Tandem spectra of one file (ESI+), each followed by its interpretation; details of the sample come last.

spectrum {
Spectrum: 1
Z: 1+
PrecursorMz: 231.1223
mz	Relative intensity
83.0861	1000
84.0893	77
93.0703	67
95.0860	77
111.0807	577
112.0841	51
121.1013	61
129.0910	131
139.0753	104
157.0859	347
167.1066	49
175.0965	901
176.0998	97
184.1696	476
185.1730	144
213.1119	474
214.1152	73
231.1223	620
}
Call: C11H19O5+; most likely C11H18O5 as [M+H]+. No structure assigned. RT = 138 s.
Peaks: 231.1223: C11H19O5+ precursor | 213.1119: C11H17O4+ (H2O lost) | 175.0965: C8H15O4+ (C3H4O lost) | 167.1066: C10H15O2+ (CH2O2 + H2O lost) | 157.0859: C8H13O3+ (C3H6O2 lost) | 139.0753: C8H11O2+ (C3H8O3 lost) | 129.0910: C7H13O2+ | 121.1013: C9H13+ | 111.0807: C7H11O+ | 95.0860: C7H11+ | 93.0703: C7H9+ | 83.0861: C6H11+
Ranked candidates for C11H18O5 [M+H]+: 8-(oxiran-2-ylmethoxy)-8-oxooctanoic acid, O=C(O)CCCCCCC(=O)OCC1CO1: 23% | other: 77%

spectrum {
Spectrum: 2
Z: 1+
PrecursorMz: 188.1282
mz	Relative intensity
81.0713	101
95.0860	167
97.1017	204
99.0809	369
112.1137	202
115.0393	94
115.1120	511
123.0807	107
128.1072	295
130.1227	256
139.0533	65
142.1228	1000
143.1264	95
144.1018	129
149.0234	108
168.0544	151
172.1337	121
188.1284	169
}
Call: C9H18NO3+; most likely C9H17NO3 as [M+H]+. No structure assigned. RT = 99 s.
Peaks: 188.1284: C9H18NO3+ precursor | 144.1018: C7H14NO2+ (C2H4O lost) | 142.1228: C8H16NO+ (CH2O2 lost) | 130.1227: C7H16NO+ (C2H2O2 lost) | 128.1072: C7H14NO+ (C2H4O2 lost) | 123.0807: C8H11O+ (CH7NO2 lost) | 115.1120: C7H15O+ (C2H3NO2 lost) | 115.0393: C5H7O3+ (C4H11N lost) | 99.0809: C6H11O+ (C3H7NO2 lost) | 97.1017: C7H13+ (C2H5NO3 lost) | 95.0860: C7H11+ (C2H7NO3 lost)

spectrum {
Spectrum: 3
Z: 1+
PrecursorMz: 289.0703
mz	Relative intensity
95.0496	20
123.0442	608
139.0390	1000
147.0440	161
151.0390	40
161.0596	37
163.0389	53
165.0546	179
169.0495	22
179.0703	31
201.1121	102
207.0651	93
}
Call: C15H13O6+; most likely C15H12O6 as [M+H]+. No structure assigned. RT = 110 s.
Peaks: 207.0651: C11H11O4+ (C4H2O2 lost) | 165.0546: C9H9O3+ | 163.0389: C9H7O3+ | 147.0440: C9H7O2+ | 139.0390: C7H7O3+ | 123.0442: C7H7O2+
Ranked candidates: O=C1C=CC(C2Oc3cc(O)cc(O)c3CC2O)=CC1=O as [M+H]+: 18% | Epigallocatechin, Oc1cc(O)c2c(c1)OC(c1cc(O)c(O)c(O)c1)C(O)C2 as [M+H-H2O]+: 5% | Oc1ccc2c(c1)OC1c3c(O)cc(O)cc3OC2C1O as [M+H]+: 3% | other: 74%

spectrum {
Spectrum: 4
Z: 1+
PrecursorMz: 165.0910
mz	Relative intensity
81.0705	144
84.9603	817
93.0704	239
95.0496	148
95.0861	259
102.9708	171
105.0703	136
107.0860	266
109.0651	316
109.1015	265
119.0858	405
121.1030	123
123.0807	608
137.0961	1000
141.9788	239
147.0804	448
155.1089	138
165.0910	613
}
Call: The ion is C10H13O2+. RT = 96 s.
Peaks: 165.0910: C10H13O2+ precursor | 147.0804: C10H11O+ (H2O lost) | 137.0961: C9H13O+ (CO lost) | 123.0807: C8H11O+ (C2H2O lost) | 119.0858: C9H11+ (CH2O2 lost) | 109.1015: C8H13+ (C2O2 lost) | 109.0651: C7H9O+ (C3H4O lost) | 107.0860: C8H11+ (C2H2O2 lost) | 105.0703: C8H9+ (C2H4O2 lost) | 95.0861: C7H11+ (C3H2O2 lost) | 95.0496: C6H7O+ (C4H6O lost) | 93.0704: C7H9+ (C3H4O2 lost) | 81.0705: C6H9+ (C4H4O2 lost)

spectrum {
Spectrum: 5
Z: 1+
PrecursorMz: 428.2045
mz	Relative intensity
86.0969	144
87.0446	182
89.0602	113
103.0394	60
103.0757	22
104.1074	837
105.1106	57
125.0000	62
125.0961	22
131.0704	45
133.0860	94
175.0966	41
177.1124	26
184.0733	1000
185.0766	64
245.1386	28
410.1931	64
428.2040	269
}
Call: [M+H]+ of LPC 9:1;O2, C17H34NO9P. RT = 137 s.
Peaks: 428.2040: C17H35NO9P+ precursor | 410.1931: C17H33NO8P+ (H2O lost) | 184.0733: C5H15NO4P+ | 175.0966: C8H15O4+ | 131.0704: C6H11O3+ | 125.0000: C2H6O4P+ | 104.1074: C5H14NO+ | 103.0394: C4H7O3+ | 89.0602: C4H9O2+ | 87.0446: C4H7O2+ | 86.0969: C5H12N+

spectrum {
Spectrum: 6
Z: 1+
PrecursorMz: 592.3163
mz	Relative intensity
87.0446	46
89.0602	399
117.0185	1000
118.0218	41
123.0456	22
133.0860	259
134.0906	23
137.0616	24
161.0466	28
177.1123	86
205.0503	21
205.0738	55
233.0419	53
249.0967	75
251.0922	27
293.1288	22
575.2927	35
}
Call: C24H50NO15+; most likely C24H46O15 as [M+NH4]+. No structure assigned. Class: Carboxylic acids and derivatives. RT = 135 s.
Peaks: 249.0967: C10H17O7+ | 177.1123: C8H17O4+ | 117.0185: C4H5O4+ | 89.0602: C4H9O2+ | 87.0446: C4H7O2+
Ranked candidates for C24H46O15 [M+NH4]+: O=C(O)C(=O)OCCOCCOCCOCCOCCOCCOCCOCCOCCOCCOCCO (in silico): 19% | OCCOCCOCCOCCOCCOCCOCCOCCOCCOCCOCCOC12OC1(O)O2: 4% | other: 77%

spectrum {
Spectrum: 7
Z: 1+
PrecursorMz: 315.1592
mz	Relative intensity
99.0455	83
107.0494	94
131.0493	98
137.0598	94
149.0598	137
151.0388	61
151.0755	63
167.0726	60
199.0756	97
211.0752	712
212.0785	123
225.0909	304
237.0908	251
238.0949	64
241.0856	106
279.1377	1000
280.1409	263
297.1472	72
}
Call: The ion is C19H23O4+. RT = 144 s.
Peaks: 279.1377: C19H19O2+ (2 H2O lost) | 241.0856: C15H13O3+ (C4H10O lost) | 237.0908: C16H13O2+ (C3H10O2 lost) | 225.0909: C15H13O2+ (C4H10O2 lost) | 211.0752: C14H11O2+ | 199.0756: C13H11O2+ | 151.0755: C9H11O2+ | 151.0388: C8H7O3+ | 149.0598: C9H9O2+ | 137.0598: C8H9O2+ | 131.0493: C9H7O+ | 107.0494: C7H7O+

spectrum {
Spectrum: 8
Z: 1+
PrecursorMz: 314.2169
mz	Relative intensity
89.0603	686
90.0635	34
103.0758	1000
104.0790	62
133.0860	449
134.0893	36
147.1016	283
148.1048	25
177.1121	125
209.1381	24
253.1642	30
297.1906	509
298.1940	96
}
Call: C13H32NO7+; most likely C13H28O7 as [M+NH4]+. No structure assigned. RT = 122 s.
Peaks: 297.1906: C13H29O7+ (NH3 lost) | 147.1016: C7H15O3+ | 103.0758: C5H11O2+ | 89.0603: C4H9O2+
Ranked candidates for C13H28O7 [M+NH4]+: hexaethylene glycol monomethyl ether, COCCOCCOCCOCCOCCOCCO: 50% | other: 50%

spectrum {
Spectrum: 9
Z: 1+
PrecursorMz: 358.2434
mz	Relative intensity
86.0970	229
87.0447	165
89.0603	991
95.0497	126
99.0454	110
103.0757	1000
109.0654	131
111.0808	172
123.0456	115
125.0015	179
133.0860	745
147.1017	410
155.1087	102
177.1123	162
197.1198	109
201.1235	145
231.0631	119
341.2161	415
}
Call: The ion is C15H36NO8+. RT = 137 s.
Peaks: 177.1123: C8H17O4+ | 147.1017: C7H15O3+ | 111.0808: C7H11O+ | 109.0654: C7H9O+ | 103.0757: C5H11O2+ | 95.0497: C6H7O+ | 89.0603: C4H9O2+ | 87.0447: C4H7O2+

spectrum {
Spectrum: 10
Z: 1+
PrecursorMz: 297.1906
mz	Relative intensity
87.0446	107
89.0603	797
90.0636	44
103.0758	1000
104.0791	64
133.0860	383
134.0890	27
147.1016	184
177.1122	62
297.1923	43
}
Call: The ion is C13H29O7+. Co-elutes with scan 8, which gives this ion as a fragment: possibly formed in the source. RT = 122 s.
Peaks: 297.1923: C13H29O7+ precursor | 177.1122: C8H17O4+ | 147.1016: C7H15O3+ | 103.0758: C5H11O2+ | 89.0603: C4H9O2+ | 87.0446: C4H7O2+

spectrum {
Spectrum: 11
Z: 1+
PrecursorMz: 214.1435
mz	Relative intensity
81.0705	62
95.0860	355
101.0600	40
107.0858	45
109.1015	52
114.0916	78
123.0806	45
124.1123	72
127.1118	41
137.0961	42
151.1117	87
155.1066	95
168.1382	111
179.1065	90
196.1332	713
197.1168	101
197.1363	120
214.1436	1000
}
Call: The ion is C11H20NO3+. RT = 131 s.
Peaks: 214.1436: C11H20NO3+ precursor | 197.1168: C11H17O3+ (NH3 lost) | 196.1332: C11H18NO2+ (H2O lost) | 179.1065: C11H15O2+ (H2O + NH3 lost) | 168.1382: C10H18NO+ (CH2O2 lost) | 155.1066: C9H15O2+ (C2H5NO lost) | 151.1117: C10H15O+ (CH5NO2 lost) | 137.0961: C9H13O+ (C2H7NO2 lost) | 127.1118: C8H15O+ (C3H5NO2 lost) | 124.1123: C8H14N+ (C3H6O3 lost) | 123.0806: C8H11O+ (C3H9NO2 lost) | 114.0916: C6H12NO+ | 109.1015: C8H13+ | 107.0858: C8H11+ | 101.0600: C5H9O2+ | 95.0860: C7H11+ | 81.0705: C6H9+

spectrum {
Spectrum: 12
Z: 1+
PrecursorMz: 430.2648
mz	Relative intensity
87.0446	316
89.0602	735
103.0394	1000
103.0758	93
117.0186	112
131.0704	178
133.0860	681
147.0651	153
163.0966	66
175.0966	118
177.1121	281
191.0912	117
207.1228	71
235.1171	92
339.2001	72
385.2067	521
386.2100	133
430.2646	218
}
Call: C18H40NO10+; most likely C18H36O10 as [M+NH4]+. No structure assigned. RT = 125 s.
Peaks: 430.2646: C18H40NO10+ precursor | 385.2067: C16H33O10+ (C2H7N lost) | 207.1228: C9H19O5+ | 191.0912: C8H15O5+ | 177.1121: C8H17O4+ | 175.0966: C8H15O4+ | 163.0966: C7H15O4+ | 147.0651: C6H11O4+ | 131.0704: C6H11O3+ | 117.0186: C4H5O4+ | 103.0758: C5H11O2+ | 103.0394: C4H7O3+ | 89.0602: C4H9O2+ | 87.0446: C4H7O2+
Ranked candidates for C18H36O10 [M+NH4]+: CCOC(=O)COCCOCCOCCOCCOCCOCCOCCO: 35% | COC(=O)CCOCCOCCOCCOCCOCCOCCOCCO: 13% | other: 52%

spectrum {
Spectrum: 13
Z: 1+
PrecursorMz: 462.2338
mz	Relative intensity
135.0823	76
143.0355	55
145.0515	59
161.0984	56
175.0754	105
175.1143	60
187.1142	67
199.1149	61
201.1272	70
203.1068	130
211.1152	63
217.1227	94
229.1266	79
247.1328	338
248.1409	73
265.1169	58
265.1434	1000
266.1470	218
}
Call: C21H36NO10+; most likely C21H32O10 as [M+NH4]+. No structure assigned. RT = 96 s.
Peaks: 265.1434: C15H21O4+ | 247.1328: C15H19O3+ | 217.1227: C14H17O2+ | 203.1068: C13H15O2+ | 201.1272: C14H17O+ | 175.0754: C11H11O2+
Ranked candidates for C21H32O10 [M+NH4]+: dihydrophaseic acid 4-O-glucoside, CC(C=CC1(O)C2(C)COC1(C)CC(OC1OC(CO)C(O)C(O)C1O)C2)=CC(=O)O: 28% | CC1C2(OC3OC(CO)C(O)C(O)C3O)CC34CC(=O)OC3(CC(O)C4C)C1(C)CO2: 5% | other: 67%

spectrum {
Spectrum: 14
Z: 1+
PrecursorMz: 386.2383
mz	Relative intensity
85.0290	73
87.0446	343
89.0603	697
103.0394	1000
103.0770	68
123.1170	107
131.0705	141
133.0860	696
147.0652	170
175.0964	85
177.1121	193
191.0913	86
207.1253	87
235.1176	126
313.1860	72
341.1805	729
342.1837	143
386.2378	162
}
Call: C16H36NO9+; most likely C16H32O9 as [M+NH4]+. No structure assigned. RT = 115 s.
Peaks: 386.2378: C16H36NO9+ precursor | 341.1805: C14H29O9+ (C2H7N lost) | 313.1860: C13H29O8+ (C3H7NO lost) | 191.0913: C8H15O5+ | 177.1121: C8H17O4+ | 175.0964: C8H15O4+ | 147.0652: C6H11O4+ | 131.0705: C6H11O3+ | 123.1170: C9H15+ | 103.0394: C4H7O3+ | 89.0603: C4H9O2+ | 87.0446: C4H7O2+ | 85.0290: C4H5O2+
Ranked candidates for C16H32O9 [M+NH4]+: CCOC(=O)COCCOCCOCCOCCOCCOCCO: 14% | other: 86%

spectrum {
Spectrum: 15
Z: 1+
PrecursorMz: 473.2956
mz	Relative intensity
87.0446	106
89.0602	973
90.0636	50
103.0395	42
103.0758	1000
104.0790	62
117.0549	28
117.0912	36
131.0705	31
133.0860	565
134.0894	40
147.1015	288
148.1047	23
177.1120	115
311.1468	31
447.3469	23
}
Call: The ion is C21H45O11+. RT = 152 s.
Peaks: 177.1120: C8H17O4+ | 147.1015: C7H15O3+ | 103.0758: C5H11O2+ | 103.0395: C4H7O3+ | 89.0602: C4H9O2+ | 87.0446: C4H7O2+

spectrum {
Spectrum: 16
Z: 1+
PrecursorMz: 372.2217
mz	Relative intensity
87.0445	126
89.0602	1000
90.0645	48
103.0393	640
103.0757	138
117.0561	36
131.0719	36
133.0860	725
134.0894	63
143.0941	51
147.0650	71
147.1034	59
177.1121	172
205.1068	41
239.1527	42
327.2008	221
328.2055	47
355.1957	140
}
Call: C15H34NO9+; most likely C15H30O9 as [M+NH4]+. No structure assigned. RT = 131 s.
Peaks: 355.1957: C15H31O9+ (NH3 lost) | 327.2008: C14H31O8+ (CH3NO lost) | 177.1121: C8H17O4+ | 147.0650: C6H11O4+ | 103.0757: C5H11O2+ | 103.0393: C4H7O3+ | 89.0602: C4H9O2+ | 87.0445: C4H7O2+
Ranked candidates for C15H30O9 [M+NH4]+: O=C(O)CCOCCOCCOCCOCCOCCOCCO: 43% | COC(=O)COCCOCCOCCOCCOCCOCCO: 9% | other: 48%

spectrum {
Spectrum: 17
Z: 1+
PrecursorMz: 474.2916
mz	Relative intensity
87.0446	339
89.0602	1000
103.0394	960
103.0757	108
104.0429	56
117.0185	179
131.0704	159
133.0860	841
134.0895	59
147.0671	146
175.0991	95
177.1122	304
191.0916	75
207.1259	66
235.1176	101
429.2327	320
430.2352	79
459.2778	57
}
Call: C20H44NO11+; most likely C20H40O11 as [M+NH4]+. No structure assigned. RT = 132 s.
Peaks: 429.2327: C18H37O11+ (C2H7N lost) | 235.1176: C10H19O6+ | 191.0916: C8H15O5+ | 177.1122: C8H17O4+ | 131.0704: C6H11O3+ | 117.0185: C4H5O4+ | 103.0757: C5H11O2+ | 103.0394: C4H7O3+ | 89.0602: C4H9O2+ | 87.0446: C4H7O2+
Ranked candidates for C20H40O11 [M+NH4]+: CCOC(=O)COCCOCCOCCOCCOCCOCCOCCOCCO (in silico): 19% | other: 81%

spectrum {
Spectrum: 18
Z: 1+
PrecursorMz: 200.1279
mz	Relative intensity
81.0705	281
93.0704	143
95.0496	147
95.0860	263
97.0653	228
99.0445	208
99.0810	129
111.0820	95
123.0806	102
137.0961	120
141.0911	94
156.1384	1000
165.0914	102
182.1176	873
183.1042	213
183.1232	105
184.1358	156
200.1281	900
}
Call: The ion is C10H18NO3+. RT = 103 s.
Peaks: 200.1281: C10H18NO3+ precursor | 182.1176: C10H16NO2+ (H2O lost) | 165.0914: C10H13O2+ (H2O + NH3 lost) | 156.1384: C9H18NO+ (CO2 lost) | 141.0911: C8H13O2+ (C2H5NO lost) | 137.0961: C9H13O+ (CH5NO2 lost) | 123.0806: C8H11O+ (C2H7NO2 lost) | 99.0810: C6H11O+ | 99.0445: C5H7O2+ | 97.0653: C6H9O+ | 95.0860: C7H11+ | 95.0496: C6H7O+ | 93.0704: C7H9+ | 81.0705: C6H9+

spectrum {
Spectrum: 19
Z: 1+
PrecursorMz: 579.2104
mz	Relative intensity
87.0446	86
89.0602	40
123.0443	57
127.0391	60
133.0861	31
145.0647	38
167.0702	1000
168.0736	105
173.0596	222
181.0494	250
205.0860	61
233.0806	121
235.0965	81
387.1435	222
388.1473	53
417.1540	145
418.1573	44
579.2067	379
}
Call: The ion is C28H35O13+. RT = 140 s.
Peaks: 579.2067: C28H35O13+ precursor | 417.1540: C22H25O8+ | 387.1435: C21H23O7+ | 235.0965: C13H15O4+ | 233.0806: C13H13O4+ | 205.0860: C12H13O3+ | 181.0494: C9H9O4+ | 173.0596: C11H9O2+ | 167.0702: C9H11O3+ | 127.0391: C6H7O3+ | 123.0443: C7H7O2+ | 87.0446: C4H7O2+
Ranked candidates for C28H36O14 [M+H-H2O]+: COc1cc(C2OCC3(OC4OC(CO)C(O)C(O)C4O)C(c4cc(OC)c(O)c(OC)c4)OCC23)cc(OC)c1O: 15% | other: 85%

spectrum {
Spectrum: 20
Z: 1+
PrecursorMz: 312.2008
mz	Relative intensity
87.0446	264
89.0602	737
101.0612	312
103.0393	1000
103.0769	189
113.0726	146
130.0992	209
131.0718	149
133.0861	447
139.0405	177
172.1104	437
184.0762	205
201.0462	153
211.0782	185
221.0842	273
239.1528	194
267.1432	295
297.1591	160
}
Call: C13H30NO7+; most likely C13H26O7 as [M+NH4]+. No structure assigned. RT = 107 s.
Peaks: 267.1432: C11H23O7+ (C2H7N lost) | 239.1528: C13H21NO3+• | 103.0393: C4H7O3+ | 89.0602: C4H9O2+ | 87.0446: C4H7O2+

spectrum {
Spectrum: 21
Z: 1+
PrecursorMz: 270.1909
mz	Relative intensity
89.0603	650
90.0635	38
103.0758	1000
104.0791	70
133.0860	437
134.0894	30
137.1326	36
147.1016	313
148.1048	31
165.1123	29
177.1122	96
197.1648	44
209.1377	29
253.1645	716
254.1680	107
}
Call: C11H24O6, seen as [M+NH4]+; assigned to 2,5,8,11,14-Pentaoxahexadecan-16-ol, COCCOCCOCCOCCOCCO. RT = 108 s.
Peaks: 253.1645: C11H25O6+ (NH3 lost) | 177.1122: C8H17O4+ (C3H11NO2 lost) | 147.1016: C7H15O3+ from *CCOCCOCCOC | 103.0758: C5H11O2+ from *CCOCCOC | 89.0603: C4H9O2+
Ranked candidates for C11H24O6 [M+NH4]+: 2,5,8,11,14-Pentaoxahexadecan-16-ol, COCCOCCOCCOCCOCCO: 94% | other: 6%

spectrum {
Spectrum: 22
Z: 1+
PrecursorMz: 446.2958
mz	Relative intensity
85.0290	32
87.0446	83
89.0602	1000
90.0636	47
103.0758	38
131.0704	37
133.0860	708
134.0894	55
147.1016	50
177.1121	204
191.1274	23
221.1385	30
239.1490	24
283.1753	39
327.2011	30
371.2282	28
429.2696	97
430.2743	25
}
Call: C19H44NO10+; most likely C19H40O10 as [M+NH4]+. No structure assigned. RT = 141 s.
Peaks: 429.2696: C19H41O10+ (NH3 lost) | 177.1121: C8H17O4+ | 147.1016: C7H15O3+ | 89.0602: C4H9O2+ | 87.0446: C4H7O2+
Ranked candidates for C19H40O10 [M+NH4]+: CC(O)COCCOCCOCCOCCOCCOCCOCCOCCO: 27% | CC(CO)OCCOCCOCCOCCOCCOCCOCCOCCO (in silico): 9% | nonaethylene glycol monomethyl ether, COCCOCCOCCOCCOCCOCCOCCOCCOCCO: 7% | OCCCOCCOCCOCCOCCOCCOCCOCCOCCO (in silico): 4% | other: 53%

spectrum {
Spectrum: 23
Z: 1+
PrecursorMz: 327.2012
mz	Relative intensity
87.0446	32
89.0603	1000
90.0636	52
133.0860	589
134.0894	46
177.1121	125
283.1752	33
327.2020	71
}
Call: The ion is C14H31O8+. Class: Organooxygen compounds. RT = 114 s.
Peaks: 327.2020: C14H31O8+ precursor | 177.1121: C8H17O4+ | 89.0603: C4H9O2+

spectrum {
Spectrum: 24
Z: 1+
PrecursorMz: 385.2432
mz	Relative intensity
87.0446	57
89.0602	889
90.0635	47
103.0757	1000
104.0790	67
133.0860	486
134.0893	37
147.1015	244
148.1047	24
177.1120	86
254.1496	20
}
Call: The ion is C17H37O9+. RT = 139 s.
Peaks: 177.1120: C8H17O4+ | 147.1015: C7H15O3+ | 103.0757: C5H11O2+ | 89.0602: C4H9O2+ | 87.0446: C4H7O2+

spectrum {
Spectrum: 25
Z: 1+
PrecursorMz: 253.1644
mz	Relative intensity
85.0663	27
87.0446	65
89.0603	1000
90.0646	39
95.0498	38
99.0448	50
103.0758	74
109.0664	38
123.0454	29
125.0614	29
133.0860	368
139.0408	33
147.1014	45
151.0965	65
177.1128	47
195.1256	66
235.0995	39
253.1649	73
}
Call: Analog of Tetraethyleneglycol monobutyl ether (CCCCOCCOCCOCCOCCO); mass difference +1.9793, +O -CH2. So [M+H]+ of C11H24O6. The formula is firmer than the structure. RT = 100 s.
Peaks: 253.1649: C11H25O6+ precursor | 177.1128: C8H17O4+ (C3H8O2 lost) | 151.0965: C6H15O4+ | 147.1014: C7H15O3+ | 103.0758: C5H11O2+ | 89.0603: C4H9O2+ | 87.0446: C4H7O2+

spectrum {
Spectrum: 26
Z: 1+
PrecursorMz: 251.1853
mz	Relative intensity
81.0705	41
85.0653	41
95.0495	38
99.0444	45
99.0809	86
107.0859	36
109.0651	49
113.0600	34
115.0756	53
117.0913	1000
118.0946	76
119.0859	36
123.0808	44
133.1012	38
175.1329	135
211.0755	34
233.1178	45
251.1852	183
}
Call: C12H27O5+; most likely C12H26O5 as [M+H]+. No structure assigned. Class: Organooxygen compounds. RT = 149 s.
Peaks: 251.1852: C12H27O5+ precursor | 175.1329: C9H19O3+ (C3H8O2 lost) | 123.0808: C8H11O+ | 117.0913: C6H13O2+ | 115.0756: C6H11O2+ | 109.0651: C7H9O+ | 99.0809: C6H11O+ | 99.0444: C5H7O2+ | 85.0653: C5H9O+ | 81.0705: C6H9+

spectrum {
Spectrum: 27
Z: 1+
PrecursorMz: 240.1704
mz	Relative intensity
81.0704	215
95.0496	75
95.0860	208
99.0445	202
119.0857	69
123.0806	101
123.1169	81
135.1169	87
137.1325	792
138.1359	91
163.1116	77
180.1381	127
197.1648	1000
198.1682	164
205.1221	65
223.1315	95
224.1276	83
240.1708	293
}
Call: C12H22N3O2+; most likely C12H21N3O2 as [M+H]+. No structure assigned. RT = 138 s.
Peaks: 240.1708: C12H22N3O2+ precursor | 197.1648: C11H21N2O+ (HNCO lost) | 180.1381: C11H18NO+ (CH4N2O lost) | 163.1116: C11H15O+ (CH7N3O lost) | 137.1325: C10H17+ | 135.1169: C10H15+ | 123.1169: C9H15+ | 123.0806: C8H11O+ | 119.0857: C9H11+ | 99.0445: C5H7O2+ | 95.0860: C7H11+ | 95.0496: C6H7O+ | 81.0704: C6H9+
Ranked candidates: (5-isocyanato-1,3,3-trimethylcyclohexyl)methylurea, CC1(C)CC(N=C=O)CC(C)(CNC(N)=O)C1 as [M+H]+: 18% | [3-(isocyanatomethyl)-3,5,5-trimethylcyclohexyl]urea, CC1(C)CC(NC(N)=O)CC(C)(CN=C=O)C1 as [M+H]+: 5% | Isophorone diisocyanate, CC1(C)CC(N=C=O)CC(C)(CN=C=O)C1 as [M+NH4]+: 4% | other: 73%

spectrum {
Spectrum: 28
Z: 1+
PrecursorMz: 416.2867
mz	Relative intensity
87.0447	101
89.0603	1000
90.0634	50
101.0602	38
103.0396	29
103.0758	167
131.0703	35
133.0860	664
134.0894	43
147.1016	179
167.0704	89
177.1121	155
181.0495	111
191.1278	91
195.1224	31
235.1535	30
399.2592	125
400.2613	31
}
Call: C18H42NO9+; most likely C18H38O9 as [M+NH4]+. No structure assigned. Class: Organooxygen compounds. RT = 148 s.
Peaks: 399.2592: C18H39O9+ (NH3 lost) | 191.1278: C9H19O4+ | 181.0495: C9H9O4+ | 177.1121: C8H17O4+ | 167.0704: C9H11O3+ | 147.1016: C7H15O3+ | 103.0758: C5H11O2+ | 89.0603: C4H9O2+ | 87.0447: C4H7O2+
Ranked candidates for C18H38O9 [M+NH4]+: CC(O)COC(C)COCCOCCOCCOCCOCCOCCO (in silico): 13% | COCCOCCOCCOCCOCCOCCOCCOCCCO: 5% | COCCOCCOCCOCCOCCOCCOCCOCCOC: 5% | CC(CO)OCC(C)OCCOCCOCCOCCOCCOCCO (in silico): 3% | other: 74%

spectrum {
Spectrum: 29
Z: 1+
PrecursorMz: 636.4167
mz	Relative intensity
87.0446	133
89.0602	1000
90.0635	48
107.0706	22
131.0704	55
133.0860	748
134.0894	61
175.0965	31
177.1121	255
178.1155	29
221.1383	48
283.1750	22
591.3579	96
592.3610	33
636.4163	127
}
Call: C28H62NO14+; most likely C28H58O14 as [M+NH4]+. No structure assigned. RT = 150 s.
Peaks: 636.4163: C28H62NO14+ precursor | 591.3579: C26H55O14+ (C2H7N lost) | 221.1383: C10H21O5+ | 177.1121: C8H17O4+ | 131.0704: C6H11O3+ | 89.0602: C4H9O2+ | 87.0446: C4H7O2+
Ranked candidates for C28H58O14 [M+NH4]+: CCOCCOCCOCCOCCOCCOCCOCCOCCOCCOCCOCCOCCOCCO: 19% | OCCOCCOCCOCCOCCOCCOCCCCOCCOCCOCCOCCOCCOCCO (in silico): 13% | other: 68%

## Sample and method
Listed for the study as a whole: Homo sapiens, environmental samples
Mass spectrometer: Orbitrap (Q-Exactive)
Study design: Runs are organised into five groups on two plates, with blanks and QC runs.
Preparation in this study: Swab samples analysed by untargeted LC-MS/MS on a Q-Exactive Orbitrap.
Run details: material: swab
